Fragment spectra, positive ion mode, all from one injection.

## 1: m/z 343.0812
86.097:169
131.049:150 C9H7O+
147.044:89 C9H7O2+
175.039:594 C10H7O3+
185.023:187
203.034:308 C11H7O4+
221.759:244
255.065:135 C15H11O4+
269.080:135
279.113:138
283.060:80 C16H11O5+
297.076:999 C17H13O5+
325.070:462 C18H13O6+
325.109:79
Interpretation: Level 4: C18H15O7+. Observed at 198 s.

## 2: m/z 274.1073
68.050:54
80.050:55
91.055:109
103.055:77
107.049:81
131.049:147
168.081:86
170.096:999 C12H12N+
182.096:240
210.091:40 C14H12NO+
216.102:881 C13H14NO2+
228.102:363 C14H14NO2+
256.095:33
274.107:36 precursor
Interpretation: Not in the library, but it fragments like N-Acetyl-2-naphthylalanine (CC(=O)NC(Cc1ccc2ccccc2c1)C(=O)O) offset by +15.9949 = +O. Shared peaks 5, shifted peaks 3. That gives C15H15NO4 ([M+H]+). The scaffold is a hypothesis. Observed at 210 s.

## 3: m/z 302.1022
69.034:20 C4H5O+
80.946:15
114.135:16
130.064:15
204.066:278 C11H10NO3+
232.061:63 C12H10NO4+
274.107:34 C15H16NO4+
302.102:999 precursor
Interpretation: Best ion formula, uncertain: C16H16NO5+. Observed at 211 s.

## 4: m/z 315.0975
86.097:465
132.102:121
155.060:109 C10H7N2+
169.076:120 C11H9N2+
195.092:927 C13H11N2+
196.078:124
197.071:133 C12H9N2O+
213.065:115 C12H9N2O2+
223.086:784 C14H11N2O+
241.061:311 C13H9N2O3+
241.096:191
242.084:150
269.091:96
297.087:999 C16H13N2O4+
Interpretation: Likely formula C16H14N2O5 ([M+H]+, ion C16H15N2O5+). Observed at 212 s.

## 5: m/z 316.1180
69.070:999 C5H9+
86.097:143 C5H12N+
91.055:95 C7H7+
95.049:112 C6H7O+
120.081:60 C8H10N+
146.060:289 C9H8NO+
196.095:60
199.784:50
224.088:85
239.015:53
242.118:962 C15H16NO2+
270.113:235 C16H16NO3+
311.343:59
316.117:89 precursor
Interpretation: Likely formula C17H17NO5 ([M+H]+, ion C17H18NO5+). Observed at 213 s.
Structure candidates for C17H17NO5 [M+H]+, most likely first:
O=C(O)C(Cc1ccccc1)N1C(=O)C2C3CCC(O3)C2C1=O, p=34%
CC1(C)C2CCC1(C(=O)Nc1ccc3c(c1)OCO3)C(=O)C2=O, p=6%
not listed, p=60%

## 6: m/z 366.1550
50.042:27
51.005:28
103.039:37
105.070:113 C8H9+
107.017:27
152.071:40 C8H10NO2+
194.118:999 C11H16NO2+
219.128:215
222.113:63 C12H16NO3+
240.123:575 C12H18NO4+
303.327:43
320.149:119 C17H22NO5+
333.149:30
Interpretation: Ion formula C18H24NO7+; adduct and structure open. Observed at 227 s.

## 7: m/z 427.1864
96.114:39
98.060:47 C5H8NO+
115.039:62 C5H7O3+
116.070:108 C5H10NO2+
120.081:999 C8H10N+
133.876:41
166.086:73 C9H12NO2+
222.042:184
234.112:122
Interpretation: Likely formula C23H26N2O6 ([M+H]+, ion C23H27N2O6+). Observed at 235 s.

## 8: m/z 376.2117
64.889:44
67.055:42 C5H7+
81.070:98 C6H9+
91.054:46 C7H7+
107.086:46 C8H11+
119.049:66 C8H7O+
123.044:54 C7H7O2+
133.101:44 C10H13+
136.076:999 C8H10NO+
165.055:372 C9H9O3+
182.081:379 C9H12NO3+
284.293:45
330.167:47
330.209:80
Interpretation: Likely formula C21H29NO5 ([M+H]+, ion C21H30NO5+). Class: Carboxylic acids and derivatives. Observed at 245 s.

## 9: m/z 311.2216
55.055:258 C4H7+
67.055:685 C5H7+
71.086:999 C5H11+
79.055:259 C6H7+
81.070:435 C6H9+
83.086:258 C6H11+
93.070:413 C7H9+
95.086:495 C7H11+
99.081:634 C6H11O+
109.102:730 C8H13+
139.112:899 C9H15O+
151.112:553 C10H15O+
275.200:348 C18H27O2+
293.211:801
Interpretation: Ion formula C18H31O4+; adduct and structure open. Observed at 263 s.

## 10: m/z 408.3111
59.944:47
86.097:999 C5H12N+
95.087:47 C7H11+
105.071:60 C8H9+
132.102:305 C6H14NO2+
362.305:67
Interpretation: Likely formula C24H41NO4 ([M+H]+, ion C24H42NO4+). Class: Carboxylic acids and derivatives. Observed at 269 s.

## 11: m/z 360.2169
67.055:45 C5H7+
79.055:22 C6H7+
81.070:77 C6H9+
83.086:25 C6H11+
91.055:21
93.070:52 C7H9+
95.086:23 C7H11+
120.081:999 C8H10N+
149.060:20 C9H9O2+
149.133:45
166.086:467 C9H12NO2+
258.148:48
314.212:39 C20H28NO2+
Interpretation: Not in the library, but it fragments like FA 10:1 amide of phenylalanine offset by +42.0106 = +C2H2O. (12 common, 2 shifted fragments) Likely C21H29NO4, observed as [M+H]+. The scaffold is a hypothesis. Observed at 273 s.

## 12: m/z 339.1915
69.071:107 C5H9+
86.097:134 C5H12N+
124.039:999 C6H6NO2+
138.055:503 C7H8NO2+
163.929:48
180.102:952 C10H14NO2+
193.970:58
194.117:291
224.243:82
224.266:119
257.092:45
293.186:67 C16H25N2O3+
316.895:50
Interpretation: Likely formula C17H26N2O5 ([M+H]+, ion C17H27N2O5+). Observed at 274 s.

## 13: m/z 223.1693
57.071:115 C4H9+
69.070:188 C5H9+
93.070:305 C7H9+
95.086:149 C7H11+
107.086:465 C8H11+
109.102:292 C8H13+
115.076:133 C6H11O2+
121.101:671 C9H13+
135.117:224 C10H15+
149.132:999 C11H17+
163.148:146 C12H19+
177.164:117 C13H21+
205.159:224 C14H21O+
223.169:194 precursor
Interpretation: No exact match. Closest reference: Walleminone, C=C1CC(O)C(O)C(C)C(=O)CC2C1CC2(C)C ([M+H-H2O]+ 235.1693), shifted by -12.0000 (-C). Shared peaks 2, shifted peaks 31. Ion formula C14H23O2+. Treat the relationship as a lead only. Observed at 294 s.

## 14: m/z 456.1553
206.083:52
223.851:28
235.084:22
263.081:999 C16H11N2O2+
281.092:375 C16H13N2O3+
309.087:468
325.353:23
456.152:85 precursor
Interpretation: Likely formula C26H21N3O5 ([M+H]+, ion C26H22N3O5+). Observed at 295 s.
Structure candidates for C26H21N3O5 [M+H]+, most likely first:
O=C(NC(Cc1ccccc1)C(=O)O)c1cc2c([nH]c3ccccc32)c(-c2ccc(CO)o2)n1 (in silico), p=21%
not listed, p=79%

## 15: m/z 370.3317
57.070:120 C4H9+
74.097:999 C4H12N+
75.881:29
84.045:133 C4H6NO+
102.055:155 C4H8NO2+
124.087:34
144.105:35
189.930:33
222.241:62
222.266:54
Interpretation: Ion formula C22H44NO3+; adduct and structure open. Observed at 339 s.

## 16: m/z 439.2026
57.071:297 C4H9+
112.033:46
218.233:84
218.258:435
303.327:94
327.078:999 C18H16O4P+
383.140:290
439.200:170 precursor
Interpretation: Likely formula C26H31O4P ([M+H]+, ion C26H32O4P+). Observed at 387 s.
Structure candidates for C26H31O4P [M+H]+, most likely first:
bis(4-tert-butylphenyl) phenyl phosphate, CC(C)(C)c1ccc(OP(=O)(Oc2ccccc2)Oc2ccc(C(C)(C)C)cc2)cc1, p=16%
bis(2-tert-butylphenyl) phenyl phosphate, CC(C)(C)c1ccccc1OP(=O)(Oc1ccccc1)Oc1ccccc1C(C)(C)C, p=15%
(2,4-ditert-butylphenyl) diphenyl phosphate, CC(C)(C)c1ccc(OP(=O)(Oc2ccccc2)Oc2ccccc2)c(C(C)(C)C)c1, p=5%
bis(3-tert-butylphenyl) phenyl phosphate, CC(C)(C)c1cccc(OP(=O)(Oc2ccccc2)Oc2cccc(C(C)(C)C)c2)c1, p=3%
not listed, p=61%

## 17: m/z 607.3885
55.028:30
57.071:329 C4H9+
147.117:21
251.047:42 C12H12O4P+
327.078:637 C18H16O4P+
383.140:602 C22H24O4P+
439.203:729 C26H32O4P+
495.266:999 C30H40O4P+
551.328:152 C34H48O4P+
Interpretation: Likely formula C38H55O4P ([M+H]+, ion C38H56O4P+). Observed at 388 s.
Structure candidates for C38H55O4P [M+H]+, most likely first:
CC(C)(C)c1ccc(OP(=O)(Oc2ccc(C(C)(C)C)cc2C(C)(C)C)Oc2ccc(C(C)(C)C)cc2C(C)(C)C)cc1 (in silico), p=15%
(2-tert-butylphenyl) bis(2,4-ditert-butylphenyl) phosphate, CC(C)(C)c1ccc(OP(=O)(Oc2ccccc2C(C)(C)C)Oc2ccc(C(C)(C)C)cc2C(C)(C)C)c(C(C)(C)C)c1, p=14%
not listed, p=71%

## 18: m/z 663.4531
57.071:182
289.099:155
327.077:21
345.161:227
383.140:93
401.225:53
439.202:272
495.265:542 C30H40O4P+
551.328:999 C34H48O4P+
607.390:495 C38H56O4P+
663.453:194 precursor
Interpretation: C42H63O4P, [M+H]+: Tris(2,4-di-tert-butylphenyl)phosphate or an isomer (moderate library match). CC(C)(C)c1ccc(OP(=O)(Oc2ccc(C(C)(C)C)cc2C(C)(C)C)Oc2ccc(C(C)(C)C)cc2C(C)(C)C)c(C(C)(C)C)c1. Observed at 423 s.

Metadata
Listed for the study as a whole: Botrytis cinerea, Bacillus subtilis
MS platform: Q Exactive HF
Sample: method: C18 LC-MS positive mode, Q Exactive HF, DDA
Study: Botrytis-Bacillus - Interaction
Tags: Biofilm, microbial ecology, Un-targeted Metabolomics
